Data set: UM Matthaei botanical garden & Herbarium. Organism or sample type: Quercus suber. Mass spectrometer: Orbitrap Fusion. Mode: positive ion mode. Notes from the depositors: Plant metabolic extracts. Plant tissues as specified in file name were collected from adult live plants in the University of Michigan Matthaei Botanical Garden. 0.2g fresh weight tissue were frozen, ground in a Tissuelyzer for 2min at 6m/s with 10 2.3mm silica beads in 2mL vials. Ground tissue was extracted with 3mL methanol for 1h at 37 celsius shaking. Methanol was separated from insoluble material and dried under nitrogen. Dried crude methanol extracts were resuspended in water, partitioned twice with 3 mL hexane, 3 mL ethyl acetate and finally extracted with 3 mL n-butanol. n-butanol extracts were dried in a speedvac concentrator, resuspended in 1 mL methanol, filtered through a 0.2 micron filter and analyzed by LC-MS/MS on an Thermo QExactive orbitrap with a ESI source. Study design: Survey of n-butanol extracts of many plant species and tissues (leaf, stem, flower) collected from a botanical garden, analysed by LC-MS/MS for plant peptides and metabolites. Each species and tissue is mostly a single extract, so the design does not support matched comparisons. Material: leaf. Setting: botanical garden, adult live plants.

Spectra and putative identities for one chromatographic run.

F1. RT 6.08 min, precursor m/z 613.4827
[84.926]=4,[95.086]=12 = C7H11+,[109.102]=4 = C8H13+,[123.967]=4,[139.108]=4,[163.075]=7 = C10H11O2+,[199.127]=4,[259.204]=6,[261.221]=10 = C18H29O+,[313.254]=4 = C22H33O+,[335.258]=16 = C21H35O3+,[337.275]=8 = C21H37O3+,[377.105]=5,[595.471]=7 = C39H63O4+ (H2O lost),[613.482]=100 = precursor
Assignment: C39H65O5+; most likely C39H64O5 as [M+H]+. No structure assigned. Likely class: Glycerolipids.

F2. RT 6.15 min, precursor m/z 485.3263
[95.086]=17 = C7H11+,[119.086]=26 = C9H11+,[133.101]=14 = C10H13+,[147.117]=15 = C11H15+,[159.116]=17 = C12H15+,[173.133]=16 = C13H17+,[187.148]=34 = C14H19+,[199.148]=27 = C15H19+,[201.164]=23 = C15H21+,[203.143]=21 = C14H19O+,[213.163]=17 = C16H21+,[217.158]=18 = C15H21O+,[233.154]=16 = C15H21O2+,[403.299]=25 = C29H39O+ (CH6O4 lost),[421.310]=32 = C29H41O2+ (CH2O2 + H2O lost),[449.305]=19 = C30H41O3+ (2 H2O lost),[467.315]=24 = C30H43O4+ (H2O lost),[485.327]=100 = precursor
Assignment: Composition C30H45O5+; not identified further.

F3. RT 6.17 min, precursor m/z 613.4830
[67.055]=7 = C5H7+,[81.070]=10 = C6H9+,[93.070]=8 = C7H9+,[95.086]=11 = C7H11+,[109.101]=8 = C8H13+,[117.903]=8,[121.102]=11 = C9H13+,[135.117]=8 = C10H15+,[147.117]=12 = C11H15+,[243.210]=8 = C18H27+,[261.222]=16 = C18H29O+,[335.256]=16,[337.274]=12 = C21H37O3+,[337.389]=14,[338.772]=8,[521.435]=8 = C36H57O2+ (C3H8O3 lost),[550.369]=7,[613.482]=100 = precursor
Assignment: Ion formula probably C39H65O5+.

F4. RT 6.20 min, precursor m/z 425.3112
[57.034]=8 = C3H5O+,[59.050]=100 = C3H7O+,[101.096]=2,[117.091]=35 = C6H13O2+,[175.133]=11 = C9H19O3+
Assignment: Level 2: PPG (7) | C21H44O8 | [M+H]+ | CC(O)COC(C)COC(C)COC(C)COC(C)COC(C)COC(C)CO

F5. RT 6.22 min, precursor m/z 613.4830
[81.071]=16 = C6H9+,[95.086]=16 = C7H11+,[105.070]=9 = C8H9+,[109.101]=9 = C8H13+,[119.086]=8 = C9H11+,[121.101]=10 = C9H13+,[123.118]=9 = C9H15+,[135.117]=8 = C10H15+,[147.117]=9 = C11H15+,[149.132]=9 = C11H17+,[161.132]=9 = C12H17+,[259.204]=9,[261.221]=12 = C18H29O+,[333.243]=10 = C21H33O3+,[335.258]=27 = C21H35O3+,[337.272]=13,[595.469]=16,[613.481]=100 = precursor
Assignment: C39H65O5+; most likely C39H64O5 as [M+H]+. No structure assigned.

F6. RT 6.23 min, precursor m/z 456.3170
[57.034]=3,[59.050]=41 = C3H7O+,[103.076]=10 = C5H11O2+,[115.076]=4,[117.091]=10 = C6H13O2+,[131.070]=100 = C6H11O3+,[175.133]=6 = C9H19O3+,[189.112]=4 = C9H17O4+,[247.153]=3,[337.400]=5
Assignment: C21H46NO9+; most likely C21H42O9 as [M+NH4]+. No structure assigned.
Structure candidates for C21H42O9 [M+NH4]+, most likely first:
CC(O)COC(C)COC(C)COC(C)COC(C)COC(C)COC(C)C(=O)O (in silico) (15%)
CC(O)COC(C)COC(C)COC(C)COC(C)COC(C)COCCC(=O)O (5%)
something else (80%)

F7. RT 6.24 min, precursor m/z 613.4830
[81.070]=17 = C6H9+,[95.086]=14 = C7H11+,[105.070]=8 = C8H9+,[107.086]=8 = C8H11+,[109.102]=11 = C8H13+,[121.101]=8 = C9H13+,[135.117]=12 = C10H15+,[149.133]=8 = C11H17+,[159.116]=9 = C12H15+,[173.133]=9 = C13H17+,[175.147]=8 = C13H19+,[259.206]=8 = C18H27O+,[261.222]=16 = C18H29O+,[335.259]=26 = C21H35O3+,[337.273]=11,[549.981]=8,[595.474]=9 = C39H63O4+ (H2O lost),[613.481]=100 = precursor
Assignment: C39H65O5+; most likely C39H64O5 as [M+H]+. No structure assigned.

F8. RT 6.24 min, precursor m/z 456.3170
[59.050]=44 = C3H7O+,[103.076]=11 = C5H11O2+,[115.076]=2,[117.091]=9 = C6H13O2+,[131.070]=100 = C6H11O3+,[175.132]=3,[189.112]=4
Assignment: C21H46NO9+; most likely C21H42O9 as [M+NH4]+. No structure assigned.
Structure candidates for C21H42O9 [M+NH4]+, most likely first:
CC(O)COC(C)COC(C)COC(C)COC(C)COC(C)COC(C)C(=O)O (in silico) (15%)
CC(O)COC(C)COC(C)COC(C)COC(C)COC(C)COCCC(=O)O (5%)
something else (80%)

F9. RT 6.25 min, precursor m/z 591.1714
[81.034]=3,[85.029]=4,[87.008]=7 = C3H3O3+,[97.029]=5 = C5H5O2+,[105.018]=22 = C3H5O4+,[109.029]=10 = C6H5O2+,[127.039]=14 = C6H7O3+,[145.049]=5 = C6H9O4+,[161.081]=3,[215.091]=6 = C10H15O5+,[287.055]=100 = C15H11O6+
Assignment: Composition C28H31O14+; not identified further.

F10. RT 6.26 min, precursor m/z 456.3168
[59.050]=36 = C3H7O+,[103.076]=11 = C5H11O2+,[115.076]=2,[117.091]=8 = C6H13O2+,[131.070]=100 = C6H11O3+,[175.134]=3,[189.113]=5 = C9H17O4+,[337.388]=2
Assignment: C21H46NO9+; most likely C21H42O9 as [M+NH4]+. No structure assigned.
Structure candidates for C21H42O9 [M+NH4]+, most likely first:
CC(O)COC(C)COC(C)COC(C)COC(C)COC(C)COC(C)C(=O)O (in silico) (15%)
CC(O)COC(C)COC(C)COC(C)COC(C)COC(C)COCCC(=O)O (5%)
something else (80%)

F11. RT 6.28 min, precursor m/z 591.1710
[69.034]=3,[81.034]=3,[85.029]=5 = C4H5O2+,[87.008]=8 = C3H3O3+,[97.029]=5 = C5H5O2+,[105.019]=23 = C3H5O4+,[109.029]=11 = C6H5O2+,[127.039]=13 = C6H7O3+,[145.050]=4,[161.081]=3,[215.091]=5 = C10H15O5+,[287.055]=100 = C15H11O6+
Assignment: Composition C28H31O14+; not identified further.

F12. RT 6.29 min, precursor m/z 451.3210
[83.050]=49,[95.086]=28 = C7H11+,[107.086]=29 = C8H11+,[119.086]=35 = C9H11+,[133.101]=22 = C10H13+,[147.117]=33 = C11H15+,[159.117]=28 = C12H15+,[161.132]=28 = C12H17+,[173.133]=26 = C13H17+,[175.148]=28 = C13H19+,[187.148]=37 = C14H19+,[199.148]=29 = C15H19+,[201.164]=100 = C15H21+,[205.158]=57 = C14H21O+,[259.169]=25,[393.279]=25,[405.315]=75 = C29H41O+ (CH2O2 lost),[451.320]=96 = precursor
Assignment: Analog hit: 3-Hydroxy-11-ursen-28,13-olide | CC1CCC23CCC4(C)C5(C)CCC6C(C)(C)C(O)CCC6(C)C5C=CC4(OC2=O)C3C1C | [M+H-H2O]+ | delta +13.9793 | +O -H2. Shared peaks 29, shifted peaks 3. That gives C30H43O3+. Treat the relationship as a lead only.

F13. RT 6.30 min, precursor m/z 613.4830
[67.055]=13 = C5H7+,[81.070]=10 = C6H9+,[95.086]=21 = C7H11+,[107.086]=10 = C8H11+,[109.102]=19 = C8H13+,[121.101]=13 = C9H13+,[123.117]=10 = C9H15+,[135.117]=13 = C10H15+,[147.116]=13 = C11H15+,[149.132]=18 = C11H17+,[161.132]=11 = C12H17+,[173.133]=12 = C13H17+,[175.148]=10 = C13H19+,[261.222]=21 = C18H29O+,[335.258]=19 = C21H35O3+,[337.276]=10,[405.314]=11,[613.482]=100 = precursor
Assignment: C39H65O5+; most likely C39H64O5 as [M+H]+. No structure assigned.

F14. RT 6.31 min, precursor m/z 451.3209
[83.050]=57,[95.086]=28 = C7H11+,[107.086]=24 = C8H11+,[109.101]=21 = C8H13+,[119.086]=33 = C9H11+,[145.101]=23 = C11H13+,[147.117]=45 = C11H15+,[149.132]=26 = C11H17+,[159.117]=28 = C12H15+,[161.132]=31 = C12H17+,[173.132]=22 = C13H17+,[175.148]=25 = C13H19+,[187.148]=42 = C14H19+,[199.148]=60 = C15H19+,[201.164]=100 = C15H21+,[205.159]=48 = C14H21O+,[405.315]=84 = C29H41O+ (CH2O2 lost),[451.320]=93 = precursor
Assignment: Level 3: related to the [M+H-H2O]+ ion of 3-Hydroxy-11-ursen-28,13-olide, CC1CCC23CCC4(C)C5(C)CCC6C(C)(C)C(O)CCC6(C)C5C=CC4(OC2=O)C3C1C, with +O -H2 (+13.9793 Da). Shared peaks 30, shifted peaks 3. Ion formula C30H43O3+. The link is tentative.

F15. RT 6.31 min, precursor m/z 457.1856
[59.050]=10 = C3H7O+,[69.034]=10 = C4H5O+,[111.044]=31 = C6H7O2+,[131.049]=21 = C9H7O+,[131.070]=21 = C6H11O3+,[137.060]=38 = C8H9O2+,[161.060]=35 = C10H9O2+,[162.067]=22 = C10H10O2+•,[163.075]=35 = C10H11O2+,[179.070]=8 = C10H11O3+,[187.076]=8 = C12H11O2+,[205.086]=15 = C12H13O3+,[217.086]=15 = C13H13O3+,[285.112]=43 = C17H17O4+,[297.112]=100 = C18H17O4+,[311.127]=16 = C19H19O4+,[315.122]=29 = C18H19O5+,[323.127]=21 = C20H19O4+
Assignment: Composition C25H29O8+; not identified further.

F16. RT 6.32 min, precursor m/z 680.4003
[173.132]=16 = C13H17+,[175.148]=45 = C13H19+,[187.148]=24 = C14H19+,[191.143]=14 = C13H19O+,[199.148]=37 = C15H19+,[201.164]=28 = C15H21+,[213.163]=18 = C16H21+,[245.153]=27 = C16H21O2+,[259.169]=33 = C17H23O2+,[273.185]=23,[353.248]=17 = C24H33O2+,[373.289]=18 = C28H37+,[391.299]=100 = C28H39O+,[409.311]=39 = C28H41O2+,[419.294]=45,[437.305]=93 = C29H41O3+,[455.315]=87 = C29H43O4+,[483.311]=26
Assignment: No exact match. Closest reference: Suavissimoside R1, CC1CCC2(C(=O)OC3OC(CO)C(O)C(O)C3O)CCC3(C)C(=CCC4C5(C)CC(O)C(O)C(C)(C(=O)O)C5CCC43C)C2C1(C)O ([M+NH4]+ 698.4110), shifted by -18.0106 (-H2O). 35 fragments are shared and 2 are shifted. That gives C36H58NO11+. Treat the relationship as a lead only.

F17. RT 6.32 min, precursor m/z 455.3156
[95.086]=17 = C7H11+,[119.086]=19 = C9H11+,[161.132]=23 = C12H17+,[173.132]=19 = C13H17+,[175.148]=19 = C13H19+,[187.148]=48 = C14H19+,[199.148]=46 = C15H19+,[201.164]=36 = C15H21+,[205.159]=20 = C14H21O+,[245.153]=25,[259.169]=24,[273.185]=26,[373.289]=17 = C28H37+ (CH6O4 lost),[391.299]=58 = C28H39O+ (CH2O2 + H2O lost),[409.310]=70 = C28H41O2+ (CH2O2 lost),[419.294]=24 = C29H39O2+ (2 H2O lost),[437.304]=30 = C29H41O3+ (H2O lost),[455.315]=100 = precursor
Assignment: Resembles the [M+H]+ spectrum of Platanic acid (CC(=O)C1CCC2(C(=O)O)CCC3(C)C(CCC4C5(C)CCC(O)C(C)(C)C5CCC43C)C12, m/z 459.3469); the precursor differs by -H4. (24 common, 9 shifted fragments) That gives C29H42O4 ([M+H]+). The formula is firmer than the structure. May be an in-source fragment of F16.

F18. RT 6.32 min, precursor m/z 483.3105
[109.101]=41 = C8H13+,[119.086]=43 = C9H11+,[121.101]=36 = C9H13+,[145.101]=31 = C11H13+,[173.132]=55 = C13H17+,[175.148]=77 = C13H19+,[185.132]=39 = C14H17+,[187.148]=65 = C14H19+,[191.143]=32 = C13H19O+,[197.132]=31 = C15H17+,[199.148]=94 = C15H19+,[201.164]=75 = C15H21+,[213.163]=34 = C16H21+,[245.153]=38 = C16H21O2+,[353.247]=32 = C24H33O2+,[391.299]=100 = C28H39O+ (C2H4O4 lost),[419.294]=57 = C29H39O2+ (CH2O2 + H2O lost),[437.305]=100 = C29H41O3+ (CH2O2 lost)
Assignment: Composition C30H43O5+; not identified further. Likely class: Prenol lipids.

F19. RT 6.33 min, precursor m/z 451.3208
[83.050]=56 = C5H7O+,[107.086]=28 = C8H11+,[109.101]=25 = C8H13+,[119.085]=28 = C9H11+,[133.101]=22 = C10H13+,[145.101]=23 = C11H13+,[147.117]=35 = C11H15+,[149.133]=26 = C11H17+,[159.117]=22 = C12H15+,[161.132]=38 = C12H17+,[173.133]=27 = C13H17+,[175.148]=27 = C13H19+,[187.148]=38 = C14H19+,[199.148]=73 = C15H19+,[201.164]=93 = C15H21+,[205.158]=42 = C14H21O+,[405.315]=100 = C29H41O+ (CH2O2 lost),[451.321]=85 = precursor
Assignment: Composition C30H43O3+; not identified further. Likely class: Prenol lipids.

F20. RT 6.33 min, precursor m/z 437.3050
[95.086]=20 = C7H11+,[109.101]=19 = C8H13+,[119.086]=23 = C9H11+,[121.101]=22 = C9H13+,[161.132]=20 = C12H17+,[171.117]=22 = C13H15+,[173.132]=22 = C13H17+,[175.148]=19 = C13H19+,[185.132]=23 = C14H17+,[187.148]=40 = C14H19+,[191.143]=18 = C13H19O+,[199.148]=29 = C15H19+,[201.164]=42 = C15H21+,[211.148]=18 = C16H19+,[213.164]=33 = C16H21+,[391.299]=100 = C28H39O+ (CH2O2 lost),[419.294]=24 = C29H39O2+ (H2O lost),[437.305]=86 = precursor
Assignment: Composition C29H41O3+; not identified further.

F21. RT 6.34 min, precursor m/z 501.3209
[119.085]=23 = C9H11+,[135.117]=23 = C10H15+,[145.101]=27 = C11H13+,[173.133]=41 = C13H17+,[175.148]=59 = C13H19+,[177.164]=23 = C13H21+,[185.133]=27 = C14H17+,[187.148]=72 = C14H19+,[189.164]=26 = C14H21+,[191.143]=28 = C13H19O+,[199.148]=39 = C15H19+,[201.164]=57 = C15H21+,[213.163]=24,[391.299]=77 = C28H39O+,[409.309]=50 = C28H41O2+ (C2H4O4 lost),[419.294]=42 = C29H39O2+ (CH6O4 lost),[437.306]=76 = C29H41O3+ (CH2O2 + H2O lost),[455.315]=100 = C29H43O4+ (CH2O2 lost)
Assignment: C30H45O6+; most likely C30H44O6 as [M+H]+. No structure assigned.

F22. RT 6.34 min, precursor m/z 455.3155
[95.086]=29 = C7H11+,[119.086]=33 = C9H11+,[121.101]=29 = C9H13+,[145.101]=24 = C11H13+,[161.132]=39 = C12H17+,[173.132]=33 = C13H17+,[175.148]=35 = C13H19+,[185.132]=28 = C14H17+,[187.148]=63 = C14H19+,[199.148]=52 = C15H19+,[201.164]=62 = C15H21+,[213.164]=27 = C16H21+,[245.153]=28,[259.169]=25,[391.299]=62 = C28H39O+ (CH2O2 + H2O lost),[409.310]=72 = C28H41O2+ (CH2O2 lost),[419.295]=27 = C29H39O2+ (2 H2O lost),[455.315]=100 = precursor
Assignment: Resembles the [M+H]+ spectrum of Platanic acid (CC(=O)C1CCC2(C(=O)O)CCC3(C)C(CCC4C5(C)CCC(O)C(C)(C)C5CCC43C)C12, m/z 459.3469); the precursor differs by -H4. (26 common, 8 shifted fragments) That gives C29H42O4 ([M+H]+). The scaffold is a hypothesis. Co-elutes with F16, which gives this ion as a fragment: possibly formed in the source.

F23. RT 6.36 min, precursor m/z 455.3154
[95.086]=31 = C7H11+,[119.086]=33 = C9H11+,[145.101]=22 = C11H13+,[159.117]=23 = C12H15+,[161.133]=34 = C12H17+,[173.132]=34 = C13H17+,[175.148]=31 = C13H19+,[187.148]=72 = C14H19+,[189.164]=23 = C14H21+,[199.148]=35 = C15H19+,[201.164]=66 = C15H21+,[205.159]=23 = C14H21O+,[259.168]=23,[391.299]=54 = C28H39O+ (CH2O2 + H2O lost),[409.309]=55,[419.294]=25 = C29H39O2+ (2 H2O lost),[437.304]=26,[455.315]=100 = precursor
Assignment: Composition C29H43O4+; not identified further. Co-elutes with F21, which gives this ion as a fragment: possibly formed in the source.

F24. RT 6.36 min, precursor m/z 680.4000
[173.133]=26 = C13H17+,[175.148]=51 = C13H19+,[187.147]=22 = C14H19+,[191.143]=21 = C13H19O+,[199.148]=23 = C15H19+,[201.163]=25 = C15H21+,[213.164]=12 = C16H21+,[245.154]=14 = C16H21O2+,[247.170]=12 = C16H23O2+,[259.170]=31 = C17H23O2+,[391.299]=51 = C28H39O+,[409.310]=32 = C28H41O2+,[419.294]=42,[421.308]=13,[437.305]=90 = C29H41O3+,[455.316]=100 = C29H43O4+,[465.299]=20,[483.312]=26 = C30H43O5+
Assignment: Composition C36H58NO11+; not identified further.

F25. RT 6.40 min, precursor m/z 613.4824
[67.055]=10 = C5H7+,[81.070]=12 = C6H9+,[95.086]=22 = C7H11+,[109.102]=11 = C8H13+,[121.101]=11 = C9H13+,[123.117]=10 = C9H15+,[133.101]=13 = C10H13+,[135.117]=12 = C10H15+,[147.117]=10 = C11H15+,[159.116]=8 = C12H15+,[259.206]=8 = C18H27O+,[261.221]=19 = C18H29O+,[333.242]=8 = C21H33O3+,[335.258]=26 = C21H35O3+,[337.275]=14 = C21H37O3+,[521.439]=8,[595.473]=12 = C39H63O4+ (H2O lost),[613.482]=100 = precursor
Assignment: Composition C39H65O5+; not identified further. Likely class: Glycerolipids.

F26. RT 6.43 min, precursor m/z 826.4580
[173.132]=6 = C13H17+,[187.148]=11 = C14H19+,[199.148]=8 = C15H19+,[201.164]=28 = C15H21+,[203.179]=8 = C15H23+,[221.154]=14 = C14H21O2+,[233.154]=6 = C15H21O2+,[247.169]=24 = C16H23O2+,[337.405]=6,[393.316]=10 = C28H41O+,[403.300]=8 = C29H39O+,[421.310]=100 = C29H41O2+,[423.324]=6,[439.320]=37 = C29H43O3+,[449.306]=20 = C30H41O3+,[467.316]=83 = C30H43O4+,[485.326]=27 = C30H45O5+,[782.024]=6
Assignment: C42H68NO15+; most likely C42H64O15 as [M+NH4]+. No structure assigned.

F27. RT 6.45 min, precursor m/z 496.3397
[60.081]=2,[86.097]=7 = C5H12N+,[104.107]=83 = C5H14NO+,[184.073]=100 = C5H15NO4P+,[313.274]=3,[333.150]=7,[478.330]=11 = C24H49NO6P+ (H2O lost),[496.340]=33 = precursor
Assignment: lysophosphatidylcholine; LPC 16:0; C24H50NO7P; [M+H]+.

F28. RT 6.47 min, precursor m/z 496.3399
[60.082]=2,[86.097]=6 = C5H12N+,[104.107]=79 = C5H14NO+,[125.000]=3,[184.073]=100 = C5H15NO4P+,[313.273]=4 = C19H37O3+,[333.151]=4,[478.328]=11,[496.340]=32 = precursor
Assignment: Lipid: LPC 16:0 (C24H50NO7P, [M+H]+). The spectrum gives chain length, not branching or attachment site.

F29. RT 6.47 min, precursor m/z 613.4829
[67.055]=10 = C5H7+,[69.070]=9 = C5H9+,[81.070]=19 = C6H9+,[93.070]=10 = C7H9+,[95.086]=20 = C7H11+,[109.102]=18 = C8H13+,[121.101]=10 = C9H13+,[135.117]=9 = C10H15+,[145.101]=9 = C11H13+,[159.117]=9 = C12H15+,[259.206]=10 = C18H27O+,[261.221]=14 = C18H29O+,[333.243]=10 = C21H33O3+,[335.258]=25 = C21H35O3+,[337.273]=14,[521.437]=9,[595.471]=10 = C39H63O4+ (H2O lost),[613.482]=100 = precursor
Assignment: C39H65O5+; most likely C39H64O5 as [M+H]+. No structure assigned.
